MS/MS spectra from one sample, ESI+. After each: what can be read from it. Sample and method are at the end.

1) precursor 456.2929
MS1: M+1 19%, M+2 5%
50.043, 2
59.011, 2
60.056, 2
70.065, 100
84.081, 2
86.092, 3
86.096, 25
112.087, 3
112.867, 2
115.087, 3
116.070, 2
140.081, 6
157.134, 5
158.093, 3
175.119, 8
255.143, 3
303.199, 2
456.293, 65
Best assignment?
Ion formula C20H38N7O5+; adduct and structure open. Likely class: Polypeptides. (p = 0.96). tR 852 s. Energy setting: 53.
Peak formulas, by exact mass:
70.065 = C4H8N+
86.096 = C5H12N+
140.081 = C6H10N3O+
157.134 = C8H17N2O+
175.119 = C6H15N4O2+
456.293 = C20H38N7O5+ (precursor)

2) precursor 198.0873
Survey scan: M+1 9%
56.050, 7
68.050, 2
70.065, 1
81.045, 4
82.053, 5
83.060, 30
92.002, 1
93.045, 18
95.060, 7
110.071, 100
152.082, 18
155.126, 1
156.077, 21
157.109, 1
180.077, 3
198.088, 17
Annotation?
[M+H]+, C8H11N3O3, CC(=O)NC(Cc1cnc[nH]1)C(=O)O, N-Acetylhistidine [level 2]. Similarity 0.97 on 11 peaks. tR 661 s. Energy setting: 53.
Peak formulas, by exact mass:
56.050 = C3H6N+
68.050 = C4H6N+
81.045 = C4H5N2+ (piece *Cc1cnc[nH]1)
83.060 = C4H7N2+ (piece *Cc1cnc[nH]1)
93.045 = C5H5N2+
95.060 = C5H7N2+
110.071 = C5H8N3+ histidine immonium
152.082 = C7H10N3O+ loss of CH2O2
156.077 = C6H10N3O2+ loss of C2H2O
180.077 = C8H10N3O2+ loss of H2O
198.088 = C8H12N3O3+ (precursor)

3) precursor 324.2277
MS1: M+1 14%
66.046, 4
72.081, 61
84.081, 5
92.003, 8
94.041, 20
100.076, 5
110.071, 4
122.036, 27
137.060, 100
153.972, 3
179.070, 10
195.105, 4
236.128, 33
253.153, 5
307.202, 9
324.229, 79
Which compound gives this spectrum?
Ion C17H30N3O3+, likely [M+H]+ of C17H29N3O3; structure open. (p = 0.95). tR 984 s. Energy setting: 53.
Structure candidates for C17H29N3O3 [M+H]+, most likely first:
COc1cc(CCC(=O)NCCCNCCCCN)ccc1O (in silico) 0.19
COc1cc(CCC(=O)NCCCCNCCCN)ccc1O (in silico) 0.03
something else 0.78
Peak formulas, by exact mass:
72.081 = C4H10N+
84.081 = C5H10N+
94.041 = C6H6O+•
100.076 = C5H10NO+
110.071 = C5H8N3+
122.036 = C7H6O2+•
137.060 = C8H9O2+
179.070 = C10H11O3+
236.128 = C13H18NO3+ loss of C4H12N2
307.202 = C17H27N2O3+ loss of NH3
324.229 = C17H30N3O3+ (precursor)

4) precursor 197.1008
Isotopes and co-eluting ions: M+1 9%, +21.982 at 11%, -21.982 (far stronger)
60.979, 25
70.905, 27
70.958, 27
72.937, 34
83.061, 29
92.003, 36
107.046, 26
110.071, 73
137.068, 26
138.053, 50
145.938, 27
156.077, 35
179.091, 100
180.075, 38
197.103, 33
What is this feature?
Ion C6H14N4NaO2+, likely [M+Na]+ of C6H14N4O2; structure open. Likely class: Carboxylic acids and derivatives. (p = 0.95). tR 988 s. Energy setting: 53.
Structure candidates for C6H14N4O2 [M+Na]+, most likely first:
Arginine, NC(N)=NCCCC(N)C(=O)O 0.47
something else 0.53
Peak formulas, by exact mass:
83.061 = C4H7N2+
110.071 = C5H8N3+ loss of CH6NNaO2
137.068 = C5H10N2NaO+ loss of CH4N2O
138.053 = C5H9NNaO2+ loss of CH5N3
156.077 = C6H10N3O2+ loss of H4NNa
179.091 = C6H12N4NaO+ loss of H2O
180.075 = C6H11N3NaO2+ loss of NH3
197.103 = C6H14N4NaO2+ (precursor)

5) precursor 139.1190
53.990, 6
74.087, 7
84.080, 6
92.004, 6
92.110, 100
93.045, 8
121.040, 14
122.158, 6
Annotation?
No annotation. tR 788 s. Energy setting: 53.

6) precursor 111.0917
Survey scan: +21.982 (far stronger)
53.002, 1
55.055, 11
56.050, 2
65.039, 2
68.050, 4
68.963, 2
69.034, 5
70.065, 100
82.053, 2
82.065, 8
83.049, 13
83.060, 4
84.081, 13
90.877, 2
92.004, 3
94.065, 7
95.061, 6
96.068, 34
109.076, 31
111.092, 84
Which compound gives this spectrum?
Ion formula C6H11N2+; adduct and structure open. (p = 1.00). tR 677 s. Energy setting: 53.
Peak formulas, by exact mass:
55.055 = C4H7+ loss of C2H4N2
68.050 = C4H6N+ loss of C2H5N
70.065 = C4H8N+ loss of C2H3N
82.065 = C5H8N+ loss of CH3N
84.081 = C5H10N+ loss of HCN
94.065 = C6H8N+ loss of NH3
95.061 = C5H7N2+ loss of CH4
111.092 = C6H11N2+ (precursor)

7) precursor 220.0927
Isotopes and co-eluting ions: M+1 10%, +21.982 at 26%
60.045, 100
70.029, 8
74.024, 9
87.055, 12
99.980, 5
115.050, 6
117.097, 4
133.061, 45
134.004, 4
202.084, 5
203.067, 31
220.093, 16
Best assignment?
Ion C7H14N3O5+, likely [M+H]+ of C7H13N3O5; structure open. (p = 0.99). tR 850 s. Energy setting: 53.
Structure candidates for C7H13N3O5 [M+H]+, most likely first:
Ser-Asn, NC(=O)CC(NC(=O)C(N)CO)C(=O)O 0.48
something else 0.52
Peak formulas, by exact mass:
60.045 = C2H6NO+
70.029 = C3H4NO+
74.024 = C2H4NO2+
87.055 = C3H7N2O+
115.050 = C4H7N2O2+
133.061 = C4H9N2O3+ loss of C3H5NO2
203.067 = C7H11N2O5+ loss of NH3
220.093 = C7H14N3O5+ (precursor)

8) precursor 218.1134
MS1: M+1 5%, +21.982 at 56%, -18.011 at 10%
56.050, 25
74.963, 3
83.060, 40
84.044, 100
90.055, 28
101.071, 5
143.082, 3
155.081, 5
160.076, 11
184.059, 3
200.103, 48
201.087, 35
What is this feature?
Ion C8H16N3O4+, likely [M+H]+ of C8H15N3O4; structure open. (p = 0.99). tR 737 s. Energy setting: 53.
Structure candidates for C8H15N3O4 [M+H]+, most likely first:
H-Gln-Ala-OH, CC(NC(=O)C(N)CCC(N)=O)C(=O)O 0.43
something else 0.57
Peak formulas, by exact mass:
56.050 = C3H6N+
83.060 = C4H7N2+
84.044 = C4H6NO+
90.055 = C3H8NO2+
101.071 = C4H9N2O+
155.081 = C7H11N2O2+ loss of CH5NO2
200.103 = C8H14N3O3+ loss of H2O
201.087 = C8H13N2O4+ loss of NH3

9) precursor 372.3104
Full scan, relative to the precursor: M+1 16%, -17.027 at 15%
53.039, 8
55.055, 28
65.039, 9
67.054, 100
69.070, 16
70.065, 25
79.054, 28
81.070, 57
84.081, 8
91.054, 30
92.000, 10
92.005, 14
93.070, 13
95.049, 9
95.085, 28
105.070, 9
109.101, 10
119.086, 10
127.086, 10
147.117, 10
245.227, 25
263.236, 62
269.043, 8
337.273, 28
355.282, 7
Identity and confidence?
Ion formula C21H42NO4+; adduct and structure open. (p = 0.99). tR 837 s. Energy setting: 53.
Peak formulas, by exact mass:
53.039 = C4H5+
55.055 = C4H7+
65.039 = C5H5+
67.054 = C5H7+
69.070 = C5H9+
79.054 = C6H7+
81.070 = C6H9+
91.054 = C7H7+
93.070 = C7H9+
95.049 = C6H7O+
95.085 = C7H11+
105.070 = C8H9+
109.101 = C8H13+
119.086 = C9H11+
147.117 = C11H15+
245.227 = C18H29+
263.236 = C18H31O+

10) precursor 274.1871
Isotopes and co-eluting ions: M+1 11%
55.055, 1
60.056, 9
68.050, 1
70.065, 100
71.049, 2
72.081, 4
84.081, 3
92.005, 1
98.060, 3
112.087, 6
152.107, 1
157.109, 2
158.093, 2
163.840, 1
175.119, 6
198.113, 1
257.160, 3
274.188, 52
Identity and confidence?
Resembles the [M+H]+ spectrum of 2-(2-amino-5-carbamimidamidopentanamido)-3-methylpentanoic acid (CCC(C)C(NC(=O)C(N)CCCN=C(N)N)C(=O)O, m/z 288.2030); the precursor differs by -CH2. (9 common, 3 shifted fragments) Formula C11H23N5O3, [M+H]+. Treat the relationship as a lead only. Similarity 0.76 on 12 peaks. tR 987 s. Energy setting: 53.
Peak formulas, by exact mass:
70.065 = C4H8N+
71.049 = C4H7O+
72.081 = C4H10N+
84.081 = C5H10N+
98.060 = C5H8NO+
112.087 = C5H10N3+
157.109 = C6H13N4O+
158.093 = C6H12N3O2+
175.119 = C6H15N4O2+ loss of C5H9NO
257.160 = C11H21N4O3+ loss of NH3
274.188 = C11H24N5O3+ (precursor)

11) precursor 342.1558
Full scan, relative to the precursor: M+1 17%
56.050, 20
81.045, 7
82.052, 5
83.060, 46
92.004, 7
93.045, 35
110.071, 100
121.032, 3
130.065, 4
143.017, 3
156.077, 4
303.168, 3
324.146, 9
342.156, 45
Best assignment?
Ion formula C17H20N5O3+; adduct and structure open. (p = 0.99). tR 860 s. Energy setting: 53.
Peak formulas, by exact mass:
56.050 = C3H6N+
81.045 = C4H5N2+
83.060 = C4H7N2+
93.045 = C5H5N2+
110.071 = C5H8N3+
324.146 = C17H18N5O2+ loss of H2O
342.156 = C17H20N5O3+ (precursor)

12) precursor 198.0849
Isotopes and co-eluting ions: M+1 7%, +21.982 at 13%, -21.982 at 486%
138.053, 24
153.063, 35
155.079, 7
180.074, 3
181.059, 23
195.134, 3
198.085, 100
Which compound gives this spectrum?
[M+Na]+ of Citrulline (C6H13N3O3); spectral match. NC(=O)NCCCC(N)C(=O)O. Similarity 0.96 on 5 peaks. tR 753 s. Energy setting: 53.
Peak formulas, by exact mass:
138.053 = C5H9NNaO2+ loss of CH4N2O
153.063 = C5H10N2NaO2+ loss of CH3NO
155.079 = C5H12N2NaO2+ loss of HNCO
180.074 = C6H11N3NaO2+ loss of H2O
181.059 = C6H10N2NaO3+ loss of NH3
198.085 = C6H13N3NaO3+ (precursor)

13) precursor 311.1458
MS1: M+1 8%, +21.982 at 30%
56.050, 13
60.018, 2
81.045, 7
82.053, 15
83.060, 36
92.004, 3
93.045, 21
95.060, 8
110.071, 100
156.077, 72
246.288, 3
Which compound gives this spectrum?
Ion formula C12H19N6O4+; adduct and structure open. (p = 0.96). tR 968 s. Energy setting: 53.
Peak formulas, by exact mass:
56.050 = C3H6N+
81.045 = C4H5N2+
83.060 = C4H7N2+
93.045 = C5H5N2+
95.060 = C5H7N2+
110.071 = C5H8N3+
156.077 = C6H10N3O2+

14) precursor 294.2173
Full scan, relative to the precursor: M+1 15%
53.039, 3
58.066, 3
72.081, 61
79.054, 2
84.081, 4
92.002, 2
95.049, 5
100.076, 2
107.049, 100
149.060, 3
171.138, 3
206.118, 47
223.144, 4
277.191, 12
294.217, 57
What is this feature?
Ion C16H28N3O2+, likely [M+H]+ of C16H27N3O2; structure open. (p = 0.96). tR 1004 s. Energy setting: 53.
Structure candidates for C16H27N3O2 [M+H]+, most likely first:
NCCCCNCCCNC(=O)CCc1ccc(O)cc1 (in silico) 0.19
NCCCNCCCCNC(=O)CCc1ccc(O)cc1 (in silico) 0.05
something else 0.76
Peak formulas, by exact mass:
72.081 = C4H10N+
95.049 = C6H7O+
107.049 = C7H7O+
206.118 = C12H16NO2+ loss of C4H12N2
223.144 = C12H19N2O2+ loss of C4H9N
277.191 = C16H25N2O2+ loss of NH3
294.217 = C16H28N3O2+ (precursor)

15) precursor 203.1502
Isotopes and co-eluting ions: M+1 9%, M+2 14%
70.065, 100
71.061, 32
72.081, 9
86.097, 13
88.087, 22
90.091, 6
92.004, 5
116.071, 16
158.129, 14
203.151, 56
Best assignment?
Ion C8H19N4O2+, likely [M+H]+ of C8H18N4O2; structure open. (p = 0.97). tR 904 s. Energy setting: 53.
Peak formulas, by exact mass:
70.065 = C4H8N+
71.061 = C3H7N2+
72.081 = C4H10N+
86.097 = C5H12N+
88.087 = C3H10N3+
116.071 = C5H10NO2+ loss of C3H9N3
158.129 = C7H16N3O+ loss of CH3NO
203.151 = C8H19N4O2+ (precursor)

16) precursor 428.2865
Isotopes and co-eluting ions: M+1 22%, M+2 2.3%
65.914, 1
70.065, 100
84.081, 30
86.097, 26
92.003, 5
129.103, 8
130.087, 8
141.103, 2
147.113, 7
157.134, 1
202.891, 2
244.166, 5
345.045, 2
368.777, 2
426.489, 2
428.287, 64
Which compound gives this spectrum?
Ion C20H38N5O5+, likely [M+H]+ of C20H37N5O5; structure open. (p = 0.94). tR 888 s. Energy setting: 53.
Peak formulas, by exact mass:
70.065 = C4H8N+
84.081 = C5H10N+
86.097 = C5H12N+
129.103 = C6H13N2O+
130.087 = C6H12NO2+
147.113 = C6H15N2O2+
244.166 = C11H22N3O3+
428.287 = C20H38N5O5+ (precursor)

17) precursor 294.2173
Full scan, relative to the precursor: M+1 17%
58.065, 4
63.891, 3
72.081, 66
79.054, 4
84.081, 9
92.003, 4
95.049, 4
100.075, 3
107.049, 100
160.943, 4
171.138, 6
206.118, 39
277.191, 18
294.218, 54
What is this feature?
Ion C16H28N3O2+, likely [M+H]+ of C16H27N3O2; structure open. (p = 0.94). tR 965 s. Energy setting: 53.
Structure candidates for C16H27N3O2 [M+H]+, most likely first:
NCCCCNCCCNC(=O)CCc1ccc(O)cc1 (in silico) 0.19
NCCCNCCCCNC(=O)CCc1ccc(O)cc1 (in silico) 0.05
something else 0.76
Peak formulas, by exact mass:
72.081 = C4H10N+
84.081 = C5H10N+
95.049 = C6H7O+
107.049 = C7H7O+
171.138 = C10H19O2+
206.118 = C12H16NO2+ loss of C4H12N2
277.191 = C16H25N2O2+ loss of NH3
294.218 = C16H28N3O2+ (precursor)

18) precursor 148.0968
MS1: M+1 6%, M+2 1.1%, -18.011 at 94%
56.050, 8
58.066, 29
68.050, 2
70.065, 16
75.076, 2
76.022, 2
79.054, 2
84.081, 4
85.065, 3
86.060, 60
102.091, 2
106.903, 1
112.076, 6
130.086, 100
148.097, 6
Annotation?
Ion formula C6H14NO3+; adduct and structure open. (p = 1.00). tR 664 s. Energy setting: 53.
Peak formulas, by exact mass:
56.050 = C3H6N+ loss of C3H8O3
58.066 = C3H8N+ loss of C3H6O3
70.065 = C4H8N+ loss of C2H6O3
86.060 = C4H8NO+ loss of C2H6O2
112.076 = C6H10NO+ loss of 2 H2O
130.086 = C6H12NO2+ loss of H2O
148.097 = C6H14NO3+ (precursor)

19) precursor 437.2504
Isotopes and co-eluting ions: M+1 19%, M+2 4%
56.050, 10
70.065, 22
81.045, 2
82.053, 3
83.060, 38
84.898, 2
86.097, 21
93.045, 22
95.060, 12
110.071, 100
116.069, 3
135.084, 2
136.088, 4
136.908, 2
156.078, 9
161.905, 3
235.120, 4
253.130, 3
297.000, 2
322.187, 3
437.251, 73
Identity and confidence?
Ion C20H33N6O5+, likely [M+H]+ of C20H32N6O5; structure open. (p = 0.99). tR 830 s. Energy setting: 53.
Structure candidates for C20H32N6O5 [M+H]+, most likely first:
CC(C)CC(N)C(=O)NC(C)C(=O)NC(Cc1cnc[nH]1)C(=O)N1CCCC1C(=O)O (in silico) 0.09
CCC(C)C(N)C(=O)NC(C)C(=O)NC(Cc1cnc[nH]1)C(=O)N1CCCC1C(=O)O (in silico) 0.04
something else 0.87
Peak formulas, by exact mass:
56.050 = C3H6N+
70.065 = C4H8N+
83.060 = C4H7N2+
86.097 = C5H12N+
93.045 = C5H5N2+
95.060 = C5H7N2+
110.071 = C5H8N3+
136.088 = C7H10N3+
437.251 = C20H33N6O5+ (precursor)

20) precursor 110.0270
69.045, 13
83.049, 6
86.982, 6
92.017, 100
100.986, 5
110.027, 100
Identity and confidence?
Ion C2H8NO2S+, likely [M+H]+ of C2H7NO2S; structure open. (p = 0.98). tR 683 s. Energy setting: 53.
Structure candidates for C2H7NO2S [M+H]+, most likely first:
Hypotaurine, NCCS(=O)O 0.21
C=S(=O)(O)NC 0.03
something else 0.76
Peak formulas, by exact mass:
92.017 = C2H6NOS+ loss of H2O
110.027 = C2H8NO2S+ (precursor)

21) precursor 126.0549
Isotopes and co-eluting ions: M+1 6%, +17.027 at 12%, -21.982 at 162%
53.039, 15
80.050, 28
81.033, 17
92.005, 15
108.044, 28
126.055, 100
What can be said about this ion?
Ion C6H8NO2+, likely [M+H]+ of C6H7NO2; structure open. (p = 0.98). tR 830 s. Energy setting: 53.
Structure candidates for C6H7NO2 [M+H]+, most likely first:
4-Aminocatechol, Nc1ccc(O)c(O)c1 0.06
3-aminobenzene-1,2-diol, Nc1cccc(O)c1O 0.04
something else 0.90
Peak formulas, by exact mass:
53.039 = C4H5+ loss of C2H3NO2
80.050 = C5H6N+ loss of CH2O2
81.033 = C5H5O+ loss of CH3NO
108.044 = C6H6NO+ loss of H2O
126.055 = C6H8NO2+ (precursor)

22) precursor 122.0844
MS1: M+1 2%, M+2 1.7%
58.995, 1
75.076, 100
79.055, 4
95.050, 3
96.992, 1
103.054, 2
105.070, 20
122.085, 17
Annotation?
Unassigned. tR 721 s. Energy setting: 53.

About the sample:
Organism: Mus musculus
Acquired on: Thermo Q Exactive Orbitrap
Preparation in this study: Duodenal content extracted with acetone/acetonitrile/methanol with amino acid internal standards; HILIC (ZIC-HILIC) LC-MS/MS on Q Exactive Orbitrap, polarity switching, data-dependent MS2; QC-based normalization.
Material: duodenum intestinal content
Treatment: vehicle (saline)
Time: 4 h after injection
This injection: sample source: Intestinal content; chromatography: HILIC; Merck SeQuant ZIC-HILIC (150 x 2.1 mm, 5 µm)
Data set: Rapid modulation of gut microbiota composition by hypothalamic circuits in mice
